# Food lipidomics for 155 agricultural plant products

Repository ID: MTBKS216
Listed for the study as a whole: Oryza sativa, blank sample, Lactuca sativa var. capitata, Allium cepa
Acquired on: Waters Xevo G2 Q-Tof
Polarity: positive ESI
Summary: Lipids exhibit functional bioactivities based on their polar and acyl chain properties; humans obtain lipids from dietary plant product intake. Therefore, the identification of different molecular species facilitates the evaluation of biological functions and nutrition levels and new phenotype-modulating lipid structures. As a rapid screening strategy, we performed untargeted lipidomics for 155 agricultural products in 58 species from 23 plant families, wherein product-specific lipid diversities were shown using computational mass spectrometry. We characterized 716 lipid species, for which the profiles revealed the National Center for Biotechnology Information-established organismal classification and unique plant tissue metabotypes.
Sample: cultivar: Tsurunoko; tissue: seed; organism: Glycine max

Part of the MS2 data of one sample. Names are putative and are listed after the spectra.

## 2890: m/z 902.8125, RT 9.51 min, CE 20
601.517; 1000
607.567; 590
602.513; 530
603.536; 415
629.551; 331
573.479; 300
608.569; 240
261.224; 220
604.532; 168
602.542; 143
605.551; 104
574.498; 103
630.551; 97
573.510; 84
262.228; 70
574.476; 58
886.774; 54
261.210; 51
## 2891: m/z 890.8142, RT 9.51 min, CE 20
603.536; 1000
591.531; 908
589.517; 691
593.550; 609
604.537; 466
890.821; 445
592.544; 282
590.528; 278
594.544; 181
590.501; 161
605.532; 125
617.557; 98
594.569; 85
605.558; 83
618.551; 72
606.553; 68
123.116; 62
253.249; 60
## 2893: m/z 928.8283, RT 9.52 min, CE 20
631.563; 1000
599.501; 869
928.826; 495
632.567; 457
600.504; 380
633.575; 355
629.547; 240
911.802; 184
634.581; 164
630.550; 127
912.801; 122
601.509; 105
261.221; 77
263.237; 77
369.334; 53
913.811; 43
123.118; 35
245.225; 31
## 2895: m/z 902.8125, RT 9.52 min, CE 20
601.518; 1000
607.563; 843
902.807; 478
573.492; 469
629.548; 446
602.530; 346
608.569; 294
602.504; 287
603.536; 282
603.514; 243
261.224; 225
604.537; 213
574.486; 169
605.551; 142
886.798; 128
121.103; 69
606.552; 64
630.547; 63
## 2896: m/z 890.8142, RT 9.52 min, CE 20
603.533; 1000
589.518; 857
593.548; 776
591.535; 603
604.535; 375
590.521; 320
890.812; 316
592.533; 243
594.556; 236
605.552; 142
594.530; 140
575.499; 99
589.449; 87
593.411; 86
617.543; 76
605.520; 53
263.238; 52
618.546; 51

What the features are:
2890 (902.8125): Ion formula C57H108NO6+; adduct and structure open.
Peak assignments: 629.551 = C41H73O4+ | 607.567 = C39H75O4+ | 605.551 = C39H73O4+ | 604.532 = C38H70NO4+ | 603.536 = C39H71O4+ | 602.513 = C38H68NO4+ | 601.517 = C39H69O4+ | 574.498 = C37H66O4+• | 573.510 = C34H69O6+ | 573.479 = C36H63NO4+•
2891 (890.8142): Lipid: TG 53:2 (C56H104O6, [M+NH4]+).
Peak assignments: 890.821 = precursor | 603.536 = C39H71O4+ | 594.544 = C37H72NO4+ | 593.550 = C38H73O4+ | 591.531 = C38H71O4+ | 590.528 = C38H70O4+• | 589.517 = C38H69O4+ | 123.116 = C9H15+
2893 (928.8283): triacylglycerol; TG 56:4; C59H106O6; [M+NH4]+.
Peak assignments: 928.826 = precursor | 912.801 = C58H106NO6+ (CH4 lost) | 911.802 = C59H107O6+ (NH3 lost) | 631.563 = C41H75O4+ | 630.550 = C40H72NO4+ | 629.547 = C41H73O4+ | 599.501 = C39H67O4+ | 369.334 = C23H45O3+ | 263.237 = C18H31O+ | 261.221 = C18H29O+
2895 (902.8125): [M+NH4]+ of TG 54:3, C57H104O6 (rule-based lipid annotation).
Peak assignments: 902.807 = precursor | 886.798 = C57H106O6+• | 630.547 = C40H72NO4+ | 629.548 = C41H73O4+ | 607.563 = C39H75O4+ | 605.551 = C39H73O4+ | 603.536 = C39H71O4+ | 602.530 = C39H70O4+• | 601.518 = C39H69O4+ | 574.486 = C36H64NO4+ | 573.492 = C37H65O4+
2896 (890.8142): Ion formula C56H108NO6+; adduct and structure open.
Peak assignments: 890.812 = precursor | 618.546 = C39H72NO4+ | 605.552 = C39H73O4+ | 603.533 = C39H71O4+ | 593.548 = C38H73O4+ | 592.533 = C37H70NO4+ | 591.535 = C38H71O4+ | 589.518 = C38H69O4+ | 263.238 = C18H31O+
